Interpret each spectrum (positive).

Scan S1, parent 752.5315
strong (>30%): 236.1495 [C10H22NO5+] 752.5311 [precursor]
medium (5-30%): 144.1021 [C7H14NO2+] 470.2750 [C24H40NO8+] 482.3839 [C28H52NO5+] 488.2857 [C24H42NO9+] 500.3949 [C28H54NO6+] 734.5209 [C42H72NO9+ (H2O lost)]
weak (<5%): 123.0442 162.1127 [C7H16NO3+] 452.2643 [C24H38NO7+]
Interpretation: C42H74NO10+ fits the precursor and fragments; [M+H]+ of C42H73NO10. Structure not assigned. tR 399 s.

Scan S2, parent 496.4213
strong (>30%): 89.0598 133.0860 283.1753 [C12H27O7+]
medium (5-30%): 177.1122
weak (<5%): 195.1228 [C8H19O5+] 239.1490 [C10H23O6+]
Interpretation: Ion C26H58NO7+, likely [M+NH4]+ of C26H54O7; structure open. Estimated probability 0.92. tR 401 s.
Possible structures for C26H54O7 [M+NH4]+ (probability): 3,6,9,12,15,18-Hexaoxadotriacontan-1-ol, CCCCCCCCCCCCCCOCCOCCOCCOCCOCCOCCO 0.30 | CCCCCCCCCCCCC(C)OCCOCCOCCOCCOCCOCCO (in silico) 0.07 | something else 0.63

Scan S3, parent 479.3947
strong (>30%): 89.0599 133.0860
medium (5-30%): 177.1123 283.1754 [C12H27O7+ (C14H28 lost)]
weak (<5%): 107.0704 195.1225 239.1492
Interpretation: Ion C26H55O7+, likely [M+H]+ of C26H54O7; structure open. Estimated probability 0.98. tR 402 s.
Possible structures for C26H54O7 [M+H]+ (probability): 3,6,9,12,15,18-Hexaoxadotriacontan-1-ol, CCCCCCCCCCCCCCOCCOCCOCCOCCOCCOCCO 0.29 | CCCCCCCCCCCCC(C)OCCOCCOCCOCCOCCOCCO (in silico) 0.05 | something else 0.66

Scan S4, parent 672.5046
strong (>30%): 236.1495 [C10H22NO5+] 434.2751 [C21H40NO8+] 672.5051 [precursor]
medium (5-30%): 144.1020 [C7H14NO2+] 416.2647 [C21H38NO7+] 456.3686 [C26H50NO5+] 474.3794 [C26H52NO6+ (C11H18O3 lost)] 654.4936 [C37H68NO8+ (H2O lost)]
weak (<5%): 135.1169 162.1126 [C7H16NO3+] 217.1438
Interpretation: Formula only (level 4): C37H69NO9, [M+H]+. tR 404 s.

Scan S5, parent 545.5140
strong (>30%): 81.0701 [C6H9+] 83.0858 [C6H11+] 95.0856 [C7H11+] 97.1013 [C7H13+] 109.1013 [C8H13+] 123.1170 [C9H15+]
medium (5-30%): 93.0700 [C7H9+] 107.0858 [C8H11+] 111.1168 [C8H15+] 121.1013 [C9H13+] 135.1172 [C10H15+] 137.1326 [C10H17+] 149.1326 [C11H17+] 151.1484 [C11H19+] 455.4633 [C33H59+ (H10O5 lost)] 473.4709 [C33H61O+ (H8O4 lost)] 491.4828 [C33H63O2+ (3 H2O lost)] 509.4916 [C33H65O3+ (2 H2O lost)]
Interpretation: Ion C33H69O5+, likely [M+H]+ of C33H68O5; structure open. Estimated probability 0.98. tR 406 s.

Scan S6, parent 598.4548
strong (>30%): 89.0598 [C4H9O2+] 133.0860 [C6H13O3+] 177.1121 [C8H17O4+] 598.4612
medium (5-30%): 87.0445 [C4H7O2+] 126.8758 160.9371 175.9383 288.8520 371.2293 [C16H35O9+] 399.2238 [C17H35O10+ (C13H29N lost)] 419.4819 447.7184 460.4004 [C26H54NO5+ (C4H10O5 lost)] 469.5603 484.3123 [C22H46NO10+ (C8H18 lost)] 530.2853
Interpretation: Ion C30H64NO10+, likely [M+NH4]+ of C30H60O10; structure open. Class: Carboxylic acids and derivatives. Estimated probability 0.92. tR 413 s.
Possible structures for C30H60O10 [M+NH4]+ (probability): CCCCCCCCCCCCCC(=O)OCCOCCOCCOCCOCCOCCOCCOCCO 0.22 | something else 0.78

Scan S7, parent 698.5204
strong (>30%): 236.1495 [C10H22NO5+] 434.2751 [C21H40NO8+] 698.5205 [precursor]
medium (5-30%): 144.1020 [C7H14NO2+] 416.2646 [C21H38NO7+] 482.3842 [C28H52NO5+] 500.3948 [C28H54NO6+ (C11H18O3 lost)] 680.5101 [C39H70NO8+ (H2O lost)]
weak (<5%): 135.1171 162.1126 [C7H16NO3+] 200.1282
Interpretation: Ion C39H72NO9+; neutral C39H71NO9, RDBE 5; structure open. tR 414 s.

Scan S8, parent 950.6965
strong (>30%): 89.0599 [C4H9O2+] 133.0861 [C6H13O3+]
medium (5-30%): 85.1014 [C6H13+] 87.0442 [C4H7O2+] 91.9023 91.9071 117.0915 [C6H13O2+] 120.0086 177.1124 [C8H17O4+] 224.7697 295.6851 674.4602 843.6843 870.9227
weak (<5%): 83.0857 [C6H11+] 97.1016 [C7H13+] 282.1186 [C10H20NO8+] 315.7884
Interpretation: Ion C47H100NO17+, likely [M+NH4]+ of C47H96O17; structure open. Estimated probability 0.92. tR 416 s.
Possible structures for C47H96O17 [M+NH4]+ (probability): CCCCCCCCCCCCCCCOCCOCCOCCOCCOCCOCCOCCOCCOCCOCCOCCOCCOCCOCCOCCOCCO 0.29 | something else 0.71

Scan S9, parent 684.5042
strong (>30%): 236.1496 [C10H22NO5+] 474.3793 [C26H52NO6+] 684.5047 [precursor]
medium (5-30%): 144.1019 [C7H14NO2+] 428.2657 [C22H38NO7+] 446.2755 [C22H40NO8+] 456.3678 [C26H50NO5+]
weak (<5%): 81.0701 85.0289 91.9024 147.1164 162.1127 666.4928 [C38H68NO8+ (H2O lost)]
Interpretation: Formula C38H69NO9 ([M+H]+), rings plus double bonds: 5. No structure assigned. tR 420 s.

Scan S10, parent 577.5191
strong (>30%): 81.0701 [C6H9+] 83.0857 [C6H11+] 95.0855 [C7H11+] 577.5194 [precursor]
medium (5-30%): 85.1013 [C6H13+] 91.9055 93.0699 [C7H9+] 97.1012 [C7H13+] 107.0857 [C8H11+] 109.1013 [C8H13+] 111.1170 [C8H15+] 121.1014 [C9H13+] 123.1171 [C9H15+] 135.1171 [C10H15+] 149.1329 [C11H17+] 239.2369 [C16H31O+] 265.2528 [C18H33O+] 398.0854
Interpretation: Ion formula C37H69O4+; adduct and structure open. Estimated probability 1.00. tR 423 s.

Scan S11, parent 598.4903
strong (>30%): 89.0599 133.0861
medium (5-30%): 177.1127 371.2286 [C16H35O9+]
weak (<5%): 87.0443 [C4H7O2+] 91.9063 91.9348 221.1385 327.2017
Interpretation: Ion C31H68NO9+, likely [M+NH4]+ of C31H64O9; structure open. Estimated probability 0.93. tR 430 s.
Possible structures for C31H64O9 [M+NH4]+ (probability): CCCCCCCCCCCCCCCOCCOCCOCCOCCOCCOCCOCCOCCO 0.26 | CCCCCCCCCCCCCC(C)OCCOCCOCCOCCOCCOCCOCCOCCO (in silico) 0.05 | CC(C)CCCC(C)CCCC(C)CCOCCOCCOCCOCCOCCOCCOCCOCCO 0.04 | something else 0.65

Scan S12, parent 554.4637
strong (>30%): 89.0599 133.0861 327.2014 [C14H31O8+]
medium (5-30%): 177.1124
weak (<5%): 79.0311 87.0438 91.9052 111.9316 138.9332 150.9127 283.1764 [C12H27O7+] 397.2980
Interpretation: Ion C29H64NO8+, likely [M+NH4]+ of C29H60O8; structure open. Estimated probability 0.99. tR 433 s.
Possible structures for C29H60O8 [M+NH4]+ (probability): CCCCCCCCCCCCCCCOCCOCCOCCOCCOCCOCCOCCO 0.24 | CCCCCCCCCCCCCC(C)OCCOCCOCCOCCOCCOCCOCCO (in silico) 0.06 | something else 0.70

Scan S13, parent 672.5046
strong (>30%): 236.1499 [C10H22NO5+] 672.5052 [precursor]
medium (5-30%): 91.9040 144.1021 [C7H14NO2+] 388.2325 [C19H34NO7+] 406.2455 [C19H36NO8+] 484.4021 [C28H54NO5+ (C9H16O4 lost)] 502.4121 [C28H56NO6+ (C9H14O3 lost)] 654.4913
weak (<5%): 110.8572 132.0094 135.1537 412.3787 [C25H50NO3+]
Interpretation: Best formula C37H69NO9 as [M+H]+; not identified further. tR 435 s.

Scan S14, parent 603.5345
strong (>30%): 81.0702 [C6H9+] 95.0855 [C7H11+] 603.5359 [precursor]
medium (5-30%): 79.0546 [C6H7+] 83.0857 [C6H11+] 93.0705 [C7H9+] 97.1012 [C7H13+] 107.0857 [C8H11+] 109.1014 [C8H13+] 113.0962 [C7H13O+] 121.1014 [C9H13+] 123.1169 [C9H15+] 135.1167 [C10H15+] 149.1329 [C11H17+] 176.0776 265.2545 278.0310 366.1300
Interpretation: Ion formula C39H71O4+; adduct and structure open. Estimated probability 1.00. tR 436 s.

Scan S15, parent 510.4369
strong (>30%): 89.0598 133.0860 283.1754 [C12H27O7+]
medium (5-30%): 177.1128 239.1497 [C10H23O6+]
weak (<5%): 85.1016 195.1228 [C8H19O5+] 214.2491 407.8758
Interpretation: Ion C27H60NO7+, likely [M+NH4]+ of C27H56O7; structure open. Estimated probability 0.96. tR 437 s.
Possible structures for C27H56O7 [M+NH4]+ (probability): CCCCCCCCCCCCCCCOCCOCCOCCOCCOCCOCCO 0.36 | CCCCCCCCCCCCCC(C)OCCOCCOCCOCCOCCOCCO (in silico) 0.07 | something else 0.57

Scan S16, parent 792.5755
strong (>30%): 603.5347 [C39H71O4+ (C3H12NO6P lost)]
medium (5-30%): 81.0703 [C6H9+] 83.0858 [C6H11+] 95.0856 [C7H11+] 97.1013 [C7H13+] 109.1012 [C8H13+] 121.1014 [C9H13+] 135.1167 [C10H15+] 265.2524 [C18H33O+] 339.2899 [C21H39O3+]
weak (<5%): 93.0699 95.0912 107.0857 [C8H11+] 111.1169 [C8H15+] 123.1171 149.1329 [C11H17+] 247.2426 577.5298
Interpretation: PG 36:2, C42H79O10P, [M+NH4]+; phosphatidylglycerol (or its isomer BMP) by its class-specific fragments. Only the total of carbons and double bonds is known. tR 440 s.

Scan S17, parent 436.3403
strong (>30%): 214.1804 [C12H24NO2+] 270.2431 [C16H32NO2+ (C8H15NaO2 lost)] 436.3402 [precursor]
weak (<5%): 242.2115
Interpretation: Ion C24H47NNaO4+, likely [M+Na]+ of C24H47NO4; structure open. Class: Fatty Acyls. Another ion of the same compound would help confirm this. Estimated probability 0.92. tR 446 s.

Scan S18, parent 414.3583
strong (>30%): 214.1805 [C12H24NO2+] 270.2432 [C16H32NO2+ (C8H16O2 lost)]
medium (5-30%): 88.0759 [C4H10NO+] 106.0864 [C4H12NO2+] 171.1384 [C10H19O2+] 227.2007 [C14H27O2+ (C10H21NO2 lost)] 232.1910 [C12H26NO3+ (C12H22O lost)]
weak (<5%): 170.1542 242.2115 288.2539
Interpretation: Ion formula C24H48NO4+; adduct and structure open. Estimated probability 0.99. tR 446 s.

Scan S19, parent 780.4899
strong (>30%): 120.0810 [C8H10N+] 188.1437 [C13H18N+] 305.1864 [C17H25N2O3+] 735.4705 [C42H63N4O7+ (CH3NO lost)]
medium (5-30%): 86.0966 [C5H12N+] 105.0702 [C8H9+] 216.1388 [C14H18NO+] 220.0972 [C12H14NO3+] 234.1494 [C14H20NO2+] 256.2275 [C15H30NO2+] 288.1599 [C17H22NO3+] 333.1814 [C18H25N2O4+] 373.2492 [C22H33N2O3+] 386.2701 [C24H36NO3+] 401.2444 [C23H33N2O4+] 403.2963 [C24H39N2O3+] 588.4012 [C33H54N3O6+ (C10H12N2O2 lost)] 616.3962 [C34H54N3O7+ (C9H12N2O lost)]
Interpretation: Ion C43H66N5O8+, likely [M+NH4]+ of C43H62N4O8; structure open. Estimated probability 0.96. tR 451 s.

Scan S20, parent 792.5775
strong (>30%): 603.5354 [C39H71O4+ (C3H12NO6P lost)]
medium (5-30%): 81.0702 [C6H9+] 83.0858 [C6H11+] 95.0857 [C7H11+] 97.1014 [C7H13+] 109.1016 [C8H13+] 121.1013 [C9H13+] 135.1167 [C10H15+] 265.2527 [C18H33O+] 339.2903 [C21H39O3+] 671.4498
weak (<5%): 93.0701 [C7H9+] 107.0858 111.1169 123.1169 149.1328 [C11H17+] 247.2425 321.1685
Interpretation: phosphatidylglycerol (or its isomer BMP); PG 36:2; C42H79O10P; [M+NH4]+. tR 462 s.

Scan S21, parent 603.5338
strong (>30%): 81.0702 [C6H9+] 83.0858 [C6H11+] 95.0857 [C7H11+] 603.5358 [precursor]
medium (5-30%): 79.0544 [C6H7+] 93.0702 [C7H9+] 97.1012 [C7H13+] 107.0855 [C8H11+] 109.1014 [C8H13+] 111.1175 [C8H15+] 113.0967 [C7H13O+] 121.1013 [C9H13+] 123.1168 [C9H15+] 135.1169 [C10H15+] 137.1326 [C10H17+] 149.1322 [C11H17+] 247.2440 265.2533 [C18H33O+]
Interpretation: Ion formula C39H71O4+; adduct and structure open. Estimated probability 1.00. tR 471 s.

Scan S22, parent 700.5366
strong (>30%): 236.1497 [C10H22NO5+] 668.5106 [C38H70NO8+ (CH4O lost)] 700.5366 [precursor]
medium (5-30%): 144.1021 [C7H14NO2+] 162.1128 [C7H16NO3+] 372.2383 [C19H34NO6+] 386.2539 [C20H36NO6+] 404.2646 [C20H38NO7+] 416.2643 [C21H38NO7+] 434.2753 [C21H40NO8+] 482.3845 [C28H52NO5+] 484.3997 [C28H54NO5+] 500.3960 [C28H54NO6+] 502.4111 [C28H56NO6+ (C11H18O3 lost)] 682.5252 [C39H72NO8+ (H2O lost)]
Interpretation: Best formula C39H73NO9 as [M+H]+; not identified further. tR 473 s.

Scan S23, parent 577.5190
strong (>30%): 81.0702 [C6H9+] 95.0857 [C7H11+] 577.5198 [precursor]
medium (5-30%): 83.0858 [C6H11+] 85.1014 [C6H13+] 93.0702 [C7H9+] 97.1015 [C7H13+] 107.0856 [C8H11+] 109.1014 [C8H13+] 111.1169 [C8H15+] 121.1013 [C9H13+] 123.1173 [C9H15+] 135.1169 [C10H15+] 137.1326 [C10H17+] 149.1333 [C11H17+] 239.2381 [C16H31O+] 265.2528 [C18H33O+]
weak (<5%): 79.0548 [C6H7+]
Interpretation: Ion formula C37H69O4+; adduct and structure open. Estimated probability 1.00. tR 479 s.

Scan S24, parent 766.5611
strong (>30%): 577.5198 [C37H69O4+ (C3H12NO6P lost)]
medium (5-30%): 81.0702 [C6H9+] 83.0859 [C6H11+] 85.1015 [C6H13+] 95.0856 [C7H11+] 97.1013 [C7H13+] 109.1013 [C8H13+]
weak (<5%): 93.0699 111.1170 121.1010 [C9H13+] 123.1170 135.1173 236.1499 239.2381 265.2526 313.2746
Interpretation: Lipid: PG 34:1 (C40H77O10P, [M+NH4]+). Sum composition; the individual chains are not resolved. tR 497 s.

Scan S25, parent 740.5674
strong (>30%): 236.1496 [C10H22NO5+] 472.3656 [C26H50NO6+] 706.5648 722.5567 [C42H76NO8+ (H2O lost)] 740.5671 [precursor]
medium (5-30%): 91.9045 144.1024 [C7H14NO2+] 162.1124 [C7H16NO3+] 430.2817 [C22H40NO7+] 444.2972 [C23H42NO7+] 454.3513 462.3047 468.3331 [C26H46NO6+] 470.3481 [C26H48NO6+] 486.3445 [C26H48NO7+] 526.3790 551.5033 [C35H67O4+ (C7H11NO5 lost)] 666.4926 [C38H68NO8+ (C4H10O lost)]
Interpretation: C42H78NO9+ fits the precursor and fragments; [M+H]+ of C42H77NO9. Structure not assigned. tR 498 s.

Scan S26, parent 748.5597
strong (>30%): 264.2688 [C18H34N+] 282.2795 [C18H36NO+] 536.5040 [C34H66NO3+] 554.5153 [C34H68NO4+ (C6H10O7 lost)] 572.5261 [C34H70NO5+ (C6H8O6 lost)]
medium (5-30%): 83.0857 [C6H11+] 93.0699 [C7H9+] 95.0857 [C7H11+] 97.1014 [C7H13+] 236.1497 [C10H22NO5+] 252.2692 [C17H34N+] 265.2542 300.2901 [C18H38NO2+] 318.3005 [C18H40NO3+] 518.4943 [C34H64NO2+] 730.5616
weak (<5%): 97.0653 [C6H9O+] 107.0856 [C8H11+]
Interpretation: Ion C40H78NO11+, likely [M+H]+ of C40H77NO11; structure open. Estimated probability 0.96. tR 499 s.
Possible structures for C40H77NO11 [M+H]+ (probability): CCCCCCCCCCCCCCC(O)C(=O)NC(COC1OC(C(=O)O)C(O)C(O)C1O)C(O)C(O)CCCCCCCCCCCCCC (in silico) 0.15 | CCCCCCCCCCCCCCC(O)C(=O)NC(COC1OC(C(=O)O)C(O)C(O)C1O)C(O)C(O)CCCCCCCCCCCC(C)C (in silico) 0.04 | something else 0.81

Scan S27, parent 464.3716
strong (>30%): 242.2117 [C14H28NO2+] 270.2430 [C16H32NO2+ (C10H19NaO2 lost)] 298.2743 [C18H36NO2+ (C8H15NaO2 lost)] 464.3714 [precursor]
Interpretation: Ion C26H51NNaO4+, likely [M+Na]+ of C26H51NO4; structure open. Another ion of the same compound would help confirm this. Estimated probability 0.92. tR 510 s.

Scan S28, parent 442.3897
strong (>30%): 242.2117 [C14H28NO2+] 270.2431 [C16H32NO2+ (C10H20O2 lost)] 298.2744 [C18H36NO2+ (C8H16O2 lost)]
medium (5-30%): 88.0758 [C4H10NO+] 106.0864 [C4H12NO2+] 199.1694 [C12H23O2+] 227.2007 [C14H27O2+]
weak (<5%): 171.1380 260.2225 288.2541
Interpretation: Ion C26H52NO4+, likely [M+H]+ of C26H51NO4; structure open. Estimated probability 0.98. tR 510 s.

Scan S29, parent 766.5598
strong (>30%): 577.5197 [C37H69O4+ (C3H12NO6P lost)]
medium (5-30%): 81.0701 [C6H9+] 83.0858 [C6H11+] 85.1015 [C6H13+] 95.0856 [C7H11+] 97.1015 [C7H13+] 109.1015 [C8H13+] 236.1494 [C10H22NO5+] 734.5251
weak (<5%): 93.0701 111.1170 121.1014 [C9H13+] 123.1170 [C9H15+] 135.1173 [C10H15+] 137.1326 149.1328 265.2534 313.2743 [C19H37O3+]
Interpretation: Ion C40H81NO10P+, likely [M+NH4]+ of C40H77O10P; structure open. Estimated probability 0.97. tR 520 s.

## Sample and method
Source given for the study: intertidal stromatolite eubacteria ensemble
Mass spectrometer: Q Exactive
Preparation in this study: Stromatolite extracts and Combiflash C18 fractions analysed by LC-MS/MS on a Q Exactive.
Run details: setting: intertidal pool
Title: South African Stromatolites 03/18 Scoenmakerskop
